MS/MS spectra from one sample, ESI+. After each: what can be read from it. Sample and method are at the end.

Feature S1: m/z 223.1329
dominant: 223.1330 [precursor]
major: 167.0704 [C9H11O3+ (loss of C4H8)] 153.0548 [C8H9O3+ (loss of C5H10)] 135.0442 [C8H7O2+ (loss of C5H12O)]
minor: 57.0707 [C4H9+]
trace: 199.9966 193.1227 [C12H17O2+ (loss of CH2O)] 191.1067 [C12H15O2+ (loss of CH4O)] 163.1119 [C11H15O+ (loss of C2H4O2)] 145.1012 [C11H13+ (loss of C2H6O3)] 137.0598 [C8H9O2+ (loss of C5H10O)] 123.0442 [C7H7O2+] 121.0284 [C7H5O2+] 107.0862 [C8H11+] 93.0702 [C7H9+] 85.0654 [C5H9O+] 81.0704 [C6H9+] 69.0707 [C5H9+]
-> The ion is C13H19O3+. (p = 0.99). Retention 6.0 min.

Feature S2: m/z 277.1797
dominant: 277.1798 [precursor] 235.1693 [C15H23O2+ (loss of C2H2O)]
minor: 179.1066 [C11H15O2+ (loss of C6H10O)] 95.0862 [C7H11+] 93.0706 [C7H9+] 81.0704 [C6H9+] 57.0707 [C4H9+]
trace: 249.2212 183.1170 149.1326 147.1171 135.1168 [C10H15+] 133.1015 121.1012 [C9H13+] 109.1013 107.0860 79.0548 67.0549
-> The ion is C17H25O3+. (p = 1.00). Retention 6.6 min.

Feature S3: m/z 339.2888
dominant: 121.1015 [C9H13+] 109.1016 [C8H13+] 97.1017 [C7H13+] 95.0861 [C7H11+] 83.0862 [C6H11+] 81.0705 [C6H9+] 69.0706 [C5H9+] 67.0550 [C5H7+] 57.0707 [C4H9+]
major: 149.1326 [C11H17+] 135.1169 [C10H15+] 123.1171 [C9H15+] 107.0859 [C8H11+] 97.0654 [C6H9O+] 93.0705 [C7H9+] 85.1018 [C6H13+] 71.0863 [C5H11+] 55.0550 [C4H7+]
-> Ion C21H39O3+, likely [M+H-H2O]+ of C21H40O4; structure open. Likely class: Glycerolipids. (p = 0.96). Retention 7.6 min.

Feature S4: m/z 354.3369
dominant: 111.1172 [C8H15+] 97.1017 [C7H13+] 95.0861 [C7H11+] 95.0165 93.0372 83.0862 [C6H11+] 81.0705 [C6H9+] 71.0863 [C5H11+] 69.0706 [C5H9+] 57.0707 [C4H9+]
major: 331.3029 319.2998 [C22H39O+ (loss of H2O + NH3)] 131.0889 117.0733 109.1016 [C8H13+] 85.1018 [C6H13+] 79.0217 67.0550 [C5H7+]
-> The ion is C22H44NO2+. (p = 1.00). Retention 7.9 min.

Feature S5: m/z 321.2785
dominant: 321.2801 [precursor] 121.1013 [C9H13+] 109.1015 [C8H13+] 95.0861 [C7H11+] 81.0705 [C6H9+] 67.0550 [C5H7+]
major: 303.2691 [C21H35O+ (loss of H2O)] 135.1170 [C10H15+] 123.1168 [C9H15+] 107.0861 [C8H11+] 97.1017 [C7H13+] 83.0862 [C6H11+] 69.0706 [C5H9+]
minor: 149.1327 [C11H17+] 97.0654 [C6H9O+] 93.0705 [C7H9+] 79.0547 [C6H7+] 55.0550 [C4H7+]
-> The ion is C21H37O2+. (p = 1.00). Retention 7.6 min.

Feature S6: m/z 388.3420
dominant: 388.3415 [precursor] 283.2631 132.1020 [C6H14NO2+]
minor: 114.0915 [C6H12NO+] 88.0763 [C4H10NO+] 70.0658 [C4H8N+]
trace: 158.8219 150.1128 [C6H16NO3+] 124.9311 122.0278 122.0150 95.0858 84.0814 69.0705 57.0707
-> Ion C22H46NO4+, likely [M+H]+ of C22H45NO4; structure open. (p = 0.99). Retention 6.5 min.
Chance of each structure for C22H45NO4 [M+H]+: 2-[bis(2-hydroxyethyl)amino]ethyl hexadecanoate, CCCCCCCCCCCCCCCC(=O)OCCN(CCO)CCO (43%); not listed (57%)

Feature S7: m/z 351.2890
dominant: 351.2906 [precursor] 109.1016 [C8H13+] 95.0861 [C7H11+]
major: 323.2944 123.1172 [C9H15+] 83.0861 [C6H11+] 81.0706 [C6H9+] 67.0549 [C5H7+]
minor: 333.2794 [C22H37O2+ (loss of H2O)] 305.2856 133.1020 [C10H13+] 121.1020 [C9H13+] 107.0863 [C8H11+] 97.1019 [C7H13+] 93.0707 [C7H9+] 85.0657 [C5H9O+] 69.0708 57.0344
-> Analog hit: FA 20:2 | [M+H]+ | delta +42.0106 | +C2H2O. (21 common, 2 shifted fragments) Formula C22H38O3, [M+H]+. Treat the relationship as a lead only. Retention 7.3 min.

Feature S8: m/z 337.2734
dominant: 337.2731 [precursor] 309.2789 95.0861 [C7H11+]
major: 123.1172 [C9H15+] 109.1015 [C8H13+] 83.0861 [C6H11+] 81.0705 [C6H9+] 67.0551 [C5H7+]
minor: 319.2643 [C21H35O2+ (loss of H2O)] 291.2688 [C20H35O+ (loss of CH2O2)] 135.1168 [C10H15+] 121.1010 [C9H13+] 107.0858 [C8H11+] 97.1016 [C7H13+] 93.0703 [C7H9+] 85.0653 [C5H9O+] 69.0707 57.0343
-> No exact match. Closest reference: FA 20:2 ([M+H]+ 309.2788), shifted by +27.9949 (+CO). 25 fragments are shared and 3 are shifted. That gives C21H36O3 ([M+H]+). The link is tentative. Retention 7.0 min.

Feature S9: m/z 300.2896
dominant: 300.2899 [precursor]
major: 104.0711 [C4H10NO2+]
minor: 71.0863 [C5H11+] 58.0660 [C3H8N+] 57.0707 [C4H9+]
trace: 282.2795 254.7743 155.0078 124.0870 97.1016 85.1017 [C6H13+] 83.0859 69.0704 60.0816 [C3H10N+]
-> The ion is C18H38NO2+. (p = 1.00). Retention 5.8 min.
Chance of each structure: laurcetium, CCCCCCCCCCCC[N+](C)(C)CC(=O)OCC as [M]+ (6%); carboxymethyl-dimethyl-tetradecylazanium, CCCCCCCCCCCCCC[N+](C)(C)CC(=O)O as [M+H]+ (4%); not listed (90%)

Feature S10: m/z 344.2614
dominant: 344.2621 [precursor] 240.2684 [C16H34N+]
major: 327.2348 298.2554 95.0860 [C7H11+] 87.0269 [C4H7S+] 83.0862 [C6H11+] 81.0704 [C6H9+] 69.0706 [C5H9+]
minor: 116.0525 [C5H10NS+] 109.1015 [C8H13+] 101.0424 [C5H9S+] 97.1017 [C7H13+] 76.0222 [C2H6NS+] 71.0862 [C5H11+] 67.0550 [C5H7+] 57.0707 [C4H9+] 55.0550 [C4H7+]
-> Ion C19H38NO2S+, likely [M+H]+ of C19H37NO2S; structure open. (p = 0.98). Retention 7.2 min.
Chance of each structure for C19H37NO2S [M+H]+: CCCCCCCCCCCCCCCC1NC(C(=O)O)CS1 (in silico) (21%); not listed (79%)

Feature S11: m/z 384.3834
dominant: 384.3835 [precursor]
minor: 298.3467 87.0446 [C4H7O2+]
trace: 361.2332 343.2193 132.1020 [C6H14NO2+] 114.0916 [C6H12NO+] 85.1016 [C6H13+] 71.0863 57.0707
-> The ion is C24H50NO2+. (p = 1.00). Retention 7.2 min.
Chance of each structure for C24H50NO2 [M]+: 3-carboxypropyl-dimethyl-octadecylazanium, CCCCCCCCCCCCCCCCCC[N+](C)(C)CCCC(=O)O (12%); not listed (88%)

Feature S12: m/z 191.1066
dominant: 191.1067 [precursor] 149.0598 [C9H9O2+ (loss of C3H6)]
minor: 131.0493 [C9H7O+ (loss of C3H8O)] 103.0546 [C8H7+ (loss of C4H8O2)]
trace: 173.0962 [C12H13O+ (loss of H2O)] 167.9772 167.9501 150.0267 147.0451 145.1015 135.1171 121.1012 118.0413 105.9633 95.0859
-> The ion is C12H15O2+. (p = 1.00). Retention 5.2 min.

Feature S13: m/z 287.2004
dominant: 217.1224 [C14H17O2+ (loss of C5H10)] 205.1224 [C13H17O2+ (loss of C6H10)] 191.1067 [C12H15O2+ (loss of C7H12)]
major: 287.2007 [precursor] 245.1536 [C16H21O2+ (loss of C3H6)] 165.0911 [C10H13O2+] 163.0755 [C10H11O2+] 149.0598 [C9H9O2+]
minor: 231.1385 [C15H19O2+ (loss of C4H8)] 203.1068 [C13H15O2+ (loss of C6H12)] 189.0913 [C12H13O2+ (loss of C7H14)] 175.0753 [C11H11O2+] 109.1016 [C8H13+] 83.0861 [C6H11+] 69.0706 [C5H9+]
trace: 240.9098 179.1072 [C11H15O2+] 123.0443 [C7H7O2+]
-> The ion is C19H27O2+. (p = 0.99). Retention 5.2 min.

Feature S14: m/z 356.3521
dominant: 356.3524 [precursor]
major: 104.0711 [C4H10NO2+]
minor: 58.0660 [C3H8N+] 57.0707 [C4H9+]
trace: 320.2687 102.0556 85.1018 [C6H13+] 71.0863 [C5H11+]
-> The ion is C22H46NO2+. Likely class: Carboxylic acids and derivatives. (p = 1.00). Retention 7.3 min.
Chance of each structure for C22H45NO2 [M+H]+: carboxymethyl-dimethyl-octadecylazanium, CCCCCCCCCCCCCCCCCC[N+](C)(C)CC(=O)[O-] (45%); not listed (55%)

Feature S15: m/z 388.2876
dominant: 122.0273 [C3H8NO2S+]
minor: 388.2834 299.2398 283.2623 281.2296 267.2679 132.1022 [C6H14NO2+] 127.0578 [C7H11S+] 109.1015 [C8H13+] 105.0010 [C3H5O2S+] 97.1017 [C7H13+] 95.0861 [C7H11+] 83.0861 [C6H11+] 81.0705 [C6H9+] 76.0223 [C2H6NS+] 69.0706 [C5H9+] 67.0550 [C5H7+] 61.0115 [C2H5S+]
-> Ion formula probably C21H42NO3S+. (p = 0.70). Retention 6.6 min.
Chance of each structure for C21H41NO3S [M+H]+: 2-(octadecanoylamino)-3-sulfanylpropanoic acid, CCCCCCCCCCCCCCCCCC(=O)NC(CS)C(=O)O (44%); not listed (56%)

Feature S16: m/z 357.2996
dominant: 357.2979 [precursor] 109.1017 [C8H13+] 95.0860 [C7H11+] 83.0862 [C6H11+] 81.0705 [C6H9+] 57.0707 [C4H9+]
major: 321.2789 303.2686 149.1326 [C11H17+] 135.1170 [C10H15+] 123.1170 [C9H15+] 121.1015 [C9H13+] 107.0859 [C8H11+] 97.1017 [C7H13+] 85.1019 [C6H13+] 71.0863 [C5H11+] 69.0706 [C5H9+] 67.0549 [C5H7+]
-> Tentative: MG 18:1 (C21H40O4, [M+H]+). Retention 7.6 min.

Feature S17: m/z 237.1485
dominant: 237.1486 [precursor] 195.1381 [C12H19O2+ (loss of C2H2O)]
minor: 193.1585 [C13H21O+ (loss of CO2)] 191.1431 [C13H19O+ (loss of CH2O2)] 135.0806 [C9H11O+] 95.0861 [C7H11+]
trace: 219.1376 192.1508 137.0961 125.0596 123.0808 [C8H11O+] 121.1013 109.1017 107.0858 93.0704 [C7H9+] 81.0706 [C6H9+] 71.0862 67.0549
-> The ion is C14H21O3+. (p = 1.00). Retention 5.0 min.

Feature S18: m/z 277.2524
dominant: 277.2522 [precursor] 95.0861 [C7H11+] 81.0706 [C6H9+]
major: 259.2427 [C19H31+ (loss of H2O)] 213.0795 135.1171 [C10H15+] 123.1171 [C9H15+] 121.1016 [C9H13+] 109.1015 [C8H13+] 69.0706 [C5H9+] 67.0550 [C5H7+]
minor: 231.0899 149.1329 [C11H17+] 133.1016 [C10H13+] 107.0860 [C8H11+] 97.1018 [C7H13+] 93.0705 [C7H9+] 83.0860 [C6H11+]
-> The ion is C19H33O+. (p = 1.00). Retention 7.3 min.

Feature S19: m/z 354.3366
dominant: 97.1017 [C7H13+] 83.0861 [C6H11+] 69.0706 [C5H9+]
major: 354.3358 [precursor] 319.2994 111.1172 [C8H15+] 109.1015 [C8H13+] 95.0860 [C7H11+] 95.0165 81.0705 [C6H9+] 71.0862 [C5H11+] 67.0549 [C5H7+] 57.0707 [C4H9+] 55.0550 [C4H7+]
minor: 125.1326 [C9H17+] 123.1173 [C9H15+] 121.1013 [C9H13+] 85.1018 [C6H13+]
-> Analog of FA 22:1 amide; mass difference +15.9949, +O. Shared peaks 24, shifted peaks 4. So [M+H]+ of C22H43NO2. The link is tentative. Retention 6.6 min.

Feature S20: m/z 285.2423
dominant: 109.1016 [C8H13+] 95.0860 [C7H11+] 83.0861 [C6H11+] 81.0705 [C6H9+]
major: 285.2435 [precursor] 135.1167 [C10H15+] 123.1171 [C9H15+] 97.1016 [C7H13+] 69.0705 [C5H9+] 67.0549 [C5H7+]
minor: 249.2215 [C17H29O+ (loss of 2 H2O)] 221.2272 [C16H29+ (loss of CH2O2 + H2O)] 171.0140 149.1326 [C11H17+] 121.1013 [C9H13+] 111.1172 [C8H15+] 57.0707 [C4H9+] 55.0550 [C4H7+]
-> The ion is C17H33O3+. (p = 0.99). Retention 6.6 min.

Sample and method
Species: Homo sapiens
Instrument: Q Exactive
This injection: clinical group: Alzheimer's disease or chronic illness; method: C18 reverse phase, positive mode, Q Exactive; material: blood plasma; extract: methanol-water (4:1)
Dataset: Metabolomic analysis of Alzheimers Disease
